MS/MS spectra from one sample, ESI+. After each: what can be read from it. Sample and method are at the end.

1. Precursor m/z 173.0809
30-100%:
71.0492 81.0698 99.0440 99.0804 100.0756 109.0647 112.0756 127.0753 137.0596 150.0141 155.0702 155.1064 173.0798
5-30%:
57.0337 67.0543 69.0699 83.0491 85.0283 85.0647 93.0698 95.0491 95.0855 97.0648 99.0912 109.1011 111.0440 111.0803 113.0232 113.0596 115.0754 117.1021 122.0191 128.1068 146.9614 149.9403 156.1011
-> Ion formula C8H13O4+; adduct and structure open. (p = 0.97). Observed at 34 s.
Peaks: m/z 173.0798 precursor | m/z 155.0702 C8H11O3+ loss of H2O | m/z 137.0596 C8H9O2+ loss of 2 H2O | m/z 127.0753 C7H11O2+ loss of CH2O2 | m/z 115.0754 C6H11O2+ loss of C2H2O2 | m/z 113.0596 C6H9O2+ loss of C2H4O2 | m/z 113.0232 C5H5O3+ loss of C3H8O | m/z 111.0803 C7H11O+ loss of CH2O3 | m/z 111.0440 C6H7O2+ loss of C2H6O2 | m/z 109.0647 C7H9O+ loss of CH2O2 + H2O | m/z 99.0804 C6H11O+ loss of C2H2O3 | m/z 99.0440 C5H7O2+ loss of C3H6O2 | m/z 97.0648 C6H9O+ loss of C2H4O3 | m/z 95.0855 C7H11+ loss of CH2O4 | m/z 95.0491 C6H7O+ loss of C2H6O3 | m/z 93.0698 C7H9+ loss of CH4O4 | m/z 85.0647 C5H9O+ loss of C3H4O3 | m/z 85.0283 C4H5O2+ loss of C4H8O2 | m/z 83.0491 C5H7O+ loss of C3H6O3 | m/z 81.0698 C6H9+ loss of C2H4O4 | m/z 71.0492 C4H7O+ | m/z 69.0699 C5H9+ | m/z 67.0543 C5H7+ | m/z 57.0337 C3H5O+

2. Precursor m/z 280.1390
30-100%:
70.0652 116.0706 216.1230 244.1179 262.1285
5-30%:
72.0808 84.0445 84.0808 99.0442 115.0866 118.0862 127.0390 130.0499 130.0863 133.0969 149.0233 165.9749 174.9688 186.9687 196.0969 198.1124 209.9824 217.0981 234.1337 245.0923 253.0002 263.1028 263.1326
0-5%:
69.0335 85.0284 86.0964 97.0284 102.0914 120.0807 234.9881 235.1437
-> Ion C11H22NO7+, likely [M+H]+ of C11H21NO7; structure open. Class: Carboxylic acids and derivatives. (p = 0.94). Observed at 23 s.
Peaks: m/z 262.1285 C11H20NO6+ loss of H2O | m/z 244.1179 C11H18NO5+ loss of 2 H2O | m/z 234.1337 C10H20NO5+ loss of CH2O2 | m/z 216.1230 C10H18NO4+ loss of CH2O2 + H2O | m/z 198.1124 C10H16NO3+ loss of CH6O4 | m/z 196.0969 C10H14NO3+ loss of CH8O4 | m/z 149.0233 C8H5O3+ | m/z 130.0863 C6H12NO2+ | m/z 130.0499 C5H8NO3+ | m/z 127.0390 C6H7O3+ | m/z 120.0807 C8H10N+ | m/z 118.0862 C5H12NO2+ | m/z 116.0706 C5H10NO2+ | m/z 102.0914 C5H12NO+ | m/z 99.0442 C5H7O2+ | m/z 97.0284 C5H5O2+ | m/z 86.0964 C5H12N+ | m/z 85.0284 C4H5O2+ | m/z 84.0808 C5H10N+ | m/z 84.0445 C4H6NO+ | m/z 72.0808 C4H10N+ | m/z 70.0652 C4H8N+
Ranked candidates for C11H21NO7 [M+H]+: CC(C)C(NCC(=O)C(O)C(O)C(O)CO)C(=O)O, p=0.12 | N-(1-Deoxy-1-fructosyl)valine, CC(C)C(NCC1(O)OC(CO)C(O)C1O)C(=O)O, p=0.08 | N-(1-deoxy-fructopyranos-1-yl)-valine betaine, CC(C)C(NCC1(O)OCC(O)C(O)C1O)C(=O)O, p=0.06 | CC(C)C(NC(C=O)C(O)C(O)C(O)CO)C(=O)O, p=0.05 | none of these, p=0.69

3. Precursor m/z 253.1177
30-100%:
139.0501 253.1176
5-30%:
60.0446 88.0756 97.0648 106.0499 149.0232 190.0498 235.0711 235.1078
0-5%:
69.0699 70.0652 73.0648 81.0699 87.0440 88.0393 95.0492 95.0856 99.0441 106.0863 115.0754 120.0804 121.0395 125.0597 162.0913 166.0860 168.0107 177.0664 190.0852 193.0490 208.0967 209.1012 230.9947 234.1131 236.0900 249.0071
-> Ion C12H17N2O4+, likely [M+H]+ of C12H16N2O4; structure open. (p = 0.91). Observed at 33 s.
Peaks: m/z 253.1176 precursor | m/z 235.1078 C12H15N2O3+ loss of H2O | m/z 208.0967 C11H14NO3+ loss of CH3NO | m/z 193.0490 C10H9O4+ loss of C2H8N2 | m/z 190.0498 C10H8NO3+ loss of C2H9NO | m/z 177.0664 C9H9N2O2+ loss of C3H8O2 | m/z 166.0860 C9H12NO2+ loss of C3H5NO2 | m/z 162.0913 C10H12NO+ loss of C2H5NO3 | m/z 149.0232 C8H5O3+ | m/z 139.0501 C6H7N2O2+ | m/z 121.0395 C6H5N2O+ | m/z 120.0804 C8H10N+ | m/z 115.0754 C6H11O2+ | m/z 106.0863 C4H12NO2+ | m/z 106.0499 C3H8NO3+ | m/z 99.0441 C5H7O2+ | m/z 97.0648 C6H9O+ | m/z 95.0492 C6H7O+ | m/z 88.0756 C4H10NO+ | m/z 88.0393 C3H6NO2+ | m/z 87.0440 C4H7O2+ | m/z 81.0699 C6H9+ | m/z 73.0648 C4H9O+ | m/z 70.0652 C4H8N+ | m/z 69.0699 C5H9+ | m/z 60.0446 C2H6NO+

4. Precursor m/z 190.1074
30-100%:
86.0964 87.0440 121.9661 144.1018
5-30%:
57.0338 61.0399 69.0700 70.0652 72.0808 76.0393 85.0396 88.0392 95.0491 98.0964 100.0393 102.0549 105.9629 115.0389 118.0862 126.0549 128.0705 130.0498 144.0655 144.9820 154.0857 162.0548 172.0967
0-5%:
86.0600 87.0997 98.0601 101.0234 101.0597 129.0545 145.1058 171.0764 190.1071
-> Ion formula C8H16NO4+; adduct and structure open. Class: Carboxylic acids and derivatives. (p = 1.00). Observed at 26 s.
Peaks: m/z 190.1071 precursor | m/z 172.0967 C8H14NO3+ loss of H2O | m/z 154.0857 C8H12NO2+ loss of 2 H2O | m/z 144.1018 C7H14NO2+ loss of CH2O2 | m/z 144.0655 C6H10NO3+ loss of C2H6O | m/z 130.0498 C5H8NO3+ loss of C3H8O | m/z 129.0545 C6H9O3+ loss of C2H7NO | m/z 128.0705 C6H10NO2+ loss of C2H6O2 | m/z 126.0549 C6H8NO2+ loss of C2H8O2 | m/z 118.0862 C5H12NO2+ loss of C3H4O2 | m/z 115.0389 C5H7O3+ loss of C3H9NO | m/z 102.0549 C4H8NO2+ loss of C4H8O2 | m/z 101.0597 C5H9O2+ loss of C3H7NO2 | m/z 100.0393 C4H6NO2+ loss of C4H10O2 | m/z 98.0964 C6H12N+ loss of C2H4O4 | m/z 98.0601 C5H8NO+ loss of C3H8O3 | m/z 95.0491 C6H7O+ loss of C2H9NO3 | m/z 88.0392 C3H6NO2+ | m/z 87.0440 C4H7O2+ | m/z 86.0964 C5H12N+ | m/z 86.0600 C4H8NO+ | m/z 76.0393 C2H6NO2+ | m/z 72.0808 C4H10N+ | m/z 70.0652 C4H8N+ | m/z 69.0700 C5H9+ | m/z 57.0338 C3H5O+

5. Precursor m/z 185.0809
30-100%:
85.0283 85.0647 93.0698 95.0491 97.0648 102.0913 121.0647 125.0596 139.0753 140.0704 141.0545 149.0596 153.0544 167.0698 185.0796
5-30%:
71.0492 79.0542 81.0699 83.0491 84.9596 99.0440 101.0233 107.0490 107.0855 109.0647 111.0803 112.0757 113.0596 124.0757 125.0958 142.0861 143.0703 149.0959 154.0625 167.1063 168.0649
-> Ion formula C9H13O4+; adduct and structure open. (p = 0.96). Observed at 32 s.
Peaks: m/z 185.0796 precursor | m/z 167.0698 C9H11O3+ loss of H2O | m/z 154.0625 C8H10O3+• | m/z 153.0544 C8H9O3+ loss of CH4O | m/z 149.0596 C9H9O2+ loss of 2 H2O | m/z 143.0703 C7H11O3+ loss of C2H2O | m/z 141.0545 C7H9O3+ loss of C2H4O | m/z 139.0753 C8H11O2+ loss of CH2O2 | m/z 125.0596 C7H9O2+ loss of C2H4O2 | m/z 121.0647 C8H9O+ loss of CH2O2 + H2O | m/z 113.0596 C6H9O2+ loss of C3H4O2 | m/z 111.0803 C7H11O+ loss of C2H2O3 | m/z 109.0647 C7H9O+ loss of C2H4O3 | m/z 107.0855 C8H11+ loss of CH2O4 | m/z 107.0490 C7H7O+ loss of C2H6O3 | m/z 101.0233 C4H5O3+ loss of C5H8O | m/z 99.0440 C5H7O2+ loss of C4H6O2 | m/z 97.0648 C6H9O+ loss of C3H4O3 | m/z 95.0491 C6H7O+ loss of C3H6O3 | m/z 93.0698 C7H9+ loss of C2H4O4 | m/z 85.0647 C5H9O+ | m/z 85.0283 C4H5O2+ | m/z 83.0491 C5H7O+ | m/z 81.0699 C6H9+ | m/z 79.0542 C6H7+ | m/z 71.0492 C4H7O+

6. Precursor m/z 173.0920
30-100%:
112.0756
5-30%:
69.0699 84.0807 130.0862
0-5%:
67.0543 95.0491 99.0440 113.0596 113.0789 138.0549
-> Ion C7H13N2O3+, likely [M+H]+ of C7H12N2O3; structure open. (p = 0.84). Observed at 29 s.
Peaks: m/z 130.0862 C6H12NO2+ loss of HNCO | m/z 113.0596 C6H9O2+ loss of CH4N2O | m/z 112.0756 C6H10NO+ loss of CH3NO2 | m/z 99.0440 C5H7O2+ loss of C2H6N2O | m/z 84.0807 C5H10N+ loss of C2H3NO3 | m/z 69.0699 C5H9+ | m/z 67.0543 C5H7+

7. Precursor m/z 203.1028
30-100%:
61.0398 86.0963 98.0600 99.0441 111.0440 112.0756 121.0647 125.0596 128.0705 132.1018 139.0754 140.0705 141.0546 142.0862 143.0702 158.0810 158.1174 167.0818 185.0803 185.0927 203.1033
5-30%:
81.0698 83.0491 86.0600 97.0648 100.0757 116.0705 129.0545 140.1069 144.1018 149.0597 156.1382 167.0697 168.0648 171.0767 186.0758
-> Ion C8H15N2O4+, likely [M+H]+ of C8H14N2O4; structure open. (p = 0.79). Observed at 31 s.
Peaks: m/z 203.1033 precursor | m/z 186.0758 C8H12NO4+ loss of NH3 | m/z 185.0927 C8H13N2O3+ loss of H2O | m/z 171.0767 C7H11N2O3+ loss of CH4O | m/z 168.0648 C8H10NO3+ loss of H2O + NH3 | m/z 167.0818 C8H11N2O2+ loss of 2 H2O | m/z 158.0810 C7H12NO3+ loss of CH3NO | m/z 144.1018 C7H14NO2+ loss of CHNO2 | m/z 143.0702 C7H11O3+ loss of CH4N2O | m/z 142.0862 C7H12NO2+ loss of CH3NO2 | m/z 141.0546 C7H9O3+ loss of CH6N2O | m/z 140.0705 C7H10NO2+ loss of CH5NO2 | m/z 132.1018 C6H14NO2+ loss of C2HNO2 | m/z 129.0545 C6H9O3+ loss of C2H6N2O | m/z 128.0705 C6H10NO2+ loss of C2H5NO2 | m/z 125.0596 C7H9O2+ loss of CH6N2O2 | m/z 116.0705 C5H10NO2+ loss of C3H5NO2 | m/z 112.0756 C6H10NO+ loss of C2H5NO3 | m/z 111.0440 C6H7O2+ loss of C2H8N2O2 | m/z 100.0757 C5H10NO+ | m/z 99.0441 C5H7O2+ | m/z 98.0600 C5H8NO+ | m/z 97.0648 C6H9O+ | m/z 86.0963 C5H12N+ | m/z 86.0600 C4H8NO+ | m/z 83.0491 C5H7O+ | m/z 81.0698 C6H9+

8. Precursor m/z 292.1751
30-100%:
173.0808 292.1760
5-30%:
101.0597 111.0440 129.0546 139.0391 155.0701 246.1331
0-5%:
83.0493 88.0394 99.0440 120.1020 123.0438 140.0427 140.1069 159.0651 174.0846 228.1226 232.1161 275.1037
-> Ion formula C13H26NO6+; adduct and structure open. (p = 0.94). Observed at 32 s.
Peaks: m/z 292.1760 precursor | m/z 246.1331 C11H20NO5+ loss of C2H6O | m/z 173.0808 C8H13O4+ | m/z 155.0701 C8H11O3+ | m/z 139.0391 C7H7O3+ | m/z 129.0546 C6H9O3+ | m/z 123.0438 C7H7O2+ | m/z 120.1020 C5H14NO2+ | m/z 111.0440 C6H7O2+ | m/z 101.0597 C5H9O2+

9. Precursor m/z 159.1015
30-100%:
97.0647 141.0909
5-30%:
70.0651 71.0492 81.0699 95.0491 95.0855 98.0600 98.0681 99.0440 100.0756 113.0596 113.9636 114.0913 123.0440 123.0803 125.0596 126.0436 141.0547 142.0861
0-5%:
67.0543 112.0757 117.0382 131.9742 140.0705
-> Ion C8H15O3+, likely [M+H]+ of C8H14O3; structure open. (p = 0.84). Observed at 34 s.
Peaks: m/z 141.0909 C8H13O2+ loss of H2O | m/z 125.0596 C7H9O2+ loss of CH6O | m/z 123.0803 C8H11O+ loss of 2 H2O | m/z 113.0596 C6H9O2+ loss of C2H6O | m/z 99.0440 C5H7O2+ loss of C3H8O | m/z 97.0647 C6H9O+ loss of C2H6O2 | m/z 95.0855 C7H11+ loss of CH2O2 + H2O | m/z 95.0491 C6H7O+ loss of C2H8O2 | m/z 81.0699 C6H9+ loss of C2H6O3 | m/z 71.0492 C4H7O+ loss of C4H8O2
Ranked candidates for C8H14O3 [M+H]+: 7-keto-n-caprylic acid, CC(=O)CCCCCC(=O)O, p=0.10 | 3-(oxan-3-yl)propanoic acid, O=C(O)CCC1CCCOC1, p=0.06 | 2-(2,5-dimethyloxolan-3-yl)acetic acid, CC1CC(CC(=O)O)C(C)O1, p=0.04 | none of these, p=0.80

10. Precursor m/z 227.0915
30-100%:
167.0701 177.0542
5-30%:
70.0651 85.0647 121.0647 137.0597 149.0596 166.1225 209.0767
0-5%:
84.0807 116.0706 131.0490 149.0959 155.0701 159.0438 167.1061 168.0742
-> Ion C11H15O5+, likely [M+H]+ of C11H14O5; structure open. (p = 0.96). Observed at 29 s.
Peaks: m/z 177.0542 C10H9O3+ loss of CH6O2 | m/z 167.0701 C9H11O3+ loss of C2H4O2 | m/z 159.0438 C10H7O2+ loss of CH8O3 | m/z 149.0959 C10H13O+ loss of CH2O4 | m/z 149.0596 C9H9O2+ loss of C2H6O3 | m/z 137.0597 C8H9O2+ loss of C3H6O3 | m/z 121.0647 C8H9O+ | m/z 85.0647 C5H9O+

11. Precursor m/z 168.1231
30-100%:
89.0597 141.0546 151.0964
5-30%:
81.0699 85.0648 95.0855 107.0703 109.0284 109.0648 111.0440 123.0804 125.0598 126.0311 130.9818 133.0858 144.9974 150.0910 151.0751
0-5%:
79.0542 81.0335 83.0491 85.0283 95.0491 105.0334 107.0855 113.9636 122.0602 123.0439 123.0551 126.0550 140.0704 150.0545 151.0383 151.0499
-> Ion C6H18NO4+, likely [M+NH4]+ of C6H14O4; structure open. (p = 0.98). Observed at 25 s.
Peaks: m/z 151.0964 C6H15O4+ loss of NH3 | m/z 133.0858 C6H13O3+ loss of H2O + NH3 | m/z 107.0703 C4H11O3+ loss of C2H7NO | m/z 89.0597 C4H9O2+ loss of C2H9NO2 | m/z 85.0648 C5H9O+ loss of CH9NO3
Ranked candidates for C6H14O4 [M+NH4]+: Triethylene glycol, OCCOCCOCCO, p=0.32 | none of these, p=0.68

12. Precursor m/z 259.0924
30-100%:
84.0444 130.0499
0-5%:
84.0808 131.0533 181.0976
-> Ion formula C10H15N2O6+; adduct and structure open. Class: Carboxylic acids and derivatives. (p = 1.00). Observed at 24 s.
Peaks: m/z 130.0499 C5H8NO3+ | m/z 84.0444 C4H6NO+

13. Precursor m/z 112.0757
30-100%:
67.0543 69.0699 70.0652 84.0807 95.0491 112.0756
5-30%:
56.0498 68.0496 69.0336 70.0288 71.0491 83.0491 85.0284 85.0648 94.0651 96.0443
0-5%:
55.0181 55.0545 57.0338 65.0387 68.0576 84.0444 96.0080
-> Ion formula C6H10NO+; adduct and structure open. (p = 0.99) Possibly an in-source product of scan 7. Observed at 28 s.
Peaks: m/z 112.0756 precursor | m/z 96.0443 C5H6NO+ loss of CH4 | m/z 95.0491 C6H7O+ loss of NH3 | m/z 94.0651 C6H8N+ loss of H2O | m/z 85.0648 C5H9O+ loss of HCN | m/z 84.0807 C5H10N+ loss of CO | m/z 83.0491 C5H7O+ loss of CH3N | m/z 71.0491 C4H7O+ loss of C2H3N | m/z 70.0652 C4H8N+ loss of C2H2O | m/z 70.0288 C3H4NO+ loss of C3H6 | m/z 69.0699 C5H9+ loss of HNCO | m/z 69.0336 C4H5O+ loss of C2H5N | m/z 68.0496 C4H6N+ loss of C2H4O | m/z 67.0543 C5H7+ loss of CH3NO | m/z 57.0338 C3H5O+ loss of C3H5N | m/z 56.0498 C3H6N+ loss of C3H4O | m/z 55.0545 C4H7+ loss of C2H3NO | m/z 55.0181 C3H3O+ loss of C3H7N

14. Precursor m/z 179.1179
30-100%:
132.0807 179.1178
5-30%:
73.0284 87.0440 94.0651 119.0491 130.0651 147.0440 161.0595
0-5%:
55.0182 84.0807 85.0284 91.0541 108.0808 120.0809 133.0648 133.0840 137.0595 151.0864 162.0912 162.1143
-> Ion formula C10H15N2O+; adduct and structure open. (p = 0.97). Observed at 24 s.
Peaks: m/z 179.1178 precursor | m/z 162.0912 C10H12NO+ loss of NH3 | m/z 151.0864 C8H11N2O+ loss of C2H4 | m/z 133.0648 C9H9O+ loss of CH6N2 | m/z 132.0807 C9H10N+ loss of CH5NO | m/z 130.0651 C9H8N+ loss of CH7NO | m/z 119.0491 C8H7O+ loss of C2H8N2 | m/z 94.0651 C6H8N+ loss of C4H7NO | m/z 55.0182 C3H3O+

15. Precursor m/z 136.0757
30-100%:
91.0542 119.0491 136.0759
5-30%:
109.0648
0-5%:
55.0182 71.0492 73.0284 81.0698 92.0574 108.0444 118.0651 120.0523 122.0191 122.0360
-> Ion formula C8H10NO+; adduct and structure open. (p = 1.00). Observed at 23 s.
Peaks: m/z 136.0759 precursor | m/z 119.0491 C8H7O+ loss of NH3 | m/z 118.0651 C8H8N+ loss of H2O | m/z 109.0648 C7H9O+ loss of HCN | m/z 108.0444 C6H6NO+ loss of C2H4 | m/z 91.0542 C7H7+ loss of CH3NO | m/z 81.0698 C6H9+ loss of C2HNO | m/z 55.0182 C3H3O+ loss of C5H7N

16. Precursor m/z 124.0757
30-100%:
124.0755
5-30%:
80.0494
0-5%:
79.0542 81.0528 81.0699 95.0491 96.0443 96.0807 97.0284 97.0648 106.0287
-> Ion formula C7H10NO+; adduct and structure open. (p = 0.97). Observed at 23 s.
Peaks: m/z 124.0755 precursor | m/z 97.0648 C6H9O+ loss of HCN | m/z 96.0807 C6H10N+ loss of CO | m/z 96.0443 C5H6NO+ loss of C2H4 | m/z 95.0491 C6H7O+ loss of CH3N | m/z 81.0699 C6H9+ loss of HNCO | m/z 80.0494 C5H6N+ loss of C2H4O | m/z 79.0542 C6H7+ loss of CH3NO

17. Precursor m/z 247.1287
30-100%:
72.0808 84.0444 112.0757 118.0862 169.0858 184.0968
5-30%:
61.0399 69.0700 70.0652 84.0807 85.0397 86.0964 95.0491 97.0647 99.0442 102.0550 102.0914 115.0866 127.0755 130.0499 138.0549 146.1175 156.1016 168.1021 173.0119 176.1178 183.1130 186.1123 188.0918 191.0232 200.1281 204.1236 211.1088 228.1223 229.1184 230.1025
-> Ion C10H19N2O5+, likely [M+H]+ of C10H18N2O5; structure open. Class: Carboxylic acids and derivatives. (p = 0.95). Observed at 27 s.
Peaks: m/z 230.1025 C10H16NO5+ loss of NH3 | m/z 229.1184 C10H17N2O4+ loss of H2O | m/z 204.1236 C9H18NO4+ loss of HNCO | m/z 188.0918 C8H14NO4+ loss of C2H5NO | m/z 186.1123 C9H16NO3+ loss of CH3NO2 | m/z 184.0968 C9H14NO3+ loss of CH5NO2 | m/z 183.1130 C9H15N2O2+ loss of CH2O2 + H2O | m/z 169.0858 C9H13O3+ loss of CH6N2O2 | m/z 168.1021 C9H14NO2+ loss of CH5NO3 | m/z 156.1016 C8H14NO2+ loss of C2H5NO3 | m/z 146.1175 C7H16NO2+ | m/z 138.0549 C7H8NO2+ | m/z 130.0499 C5H8NO3+ | m/z 127.0755 C7H11O2+ | m/z 118.0862 C5H12NO2+ | m/z 115.0866 C5H11N2O+ | m/z 112.0757 C6H10NO+ | m/z 102.0914 C5H12NO+ | m/z 102.0550 C4H8NO2+ | m/z 99.0442 C5H7O2+ | m/z 97.0647 C6H9O+ | m/z 95.0491 C6H7O+ | m/z 86.0964 C5H12N+ | m/z 85.0397 C3H5N2O+ | m/z 84.0807 C5H10N+ | m/z 84.0444 C4H6NO+ | m/z 72.0808 C4H10N+ | m/z 70.0652 C4H8N+ | m/z 69.0700 C5H9+
Ranked candidates for C10H18N2O5 [M+H]+: gamma-glutamylvaline, CC(C)C(NC(=O)CCC(N)C(=O)O)C(=O)O, p=0.10 | none of these, p=0.90

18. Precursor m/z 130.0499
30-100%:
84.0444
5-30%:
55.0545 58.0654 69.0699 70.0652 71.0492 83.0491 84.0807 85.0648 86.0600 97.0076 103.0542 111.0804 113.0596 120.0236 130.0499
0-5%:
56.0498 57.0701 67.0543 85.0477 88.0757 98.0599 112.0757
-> Ion formula C5H8NO3+; adduct and structure open. (p = 1.00). Observed at 33 s.
Peaks: m/z 130.0499 precursor | m/z 86.0600 C4H8NO+ loss of CO2 | m/z 84.0444 C4H6NO+ loss of CH2O2 | m/z 71.0492 C4H7O+ loss of CHNO2 | m/z 58.0654 C3H8N+ loss of C2O3 | m/z 55.0545 C4H7+ loss of CHNO3

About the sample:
Source given for the study: built environment
MS platform: Q Exactive
Sample metadata: extract: 50% ethanol; setting: teaching building; material: metal surface swab; method: C18 positive ESI Q Exactive Plus; surface location: stair_handrail
Dataset: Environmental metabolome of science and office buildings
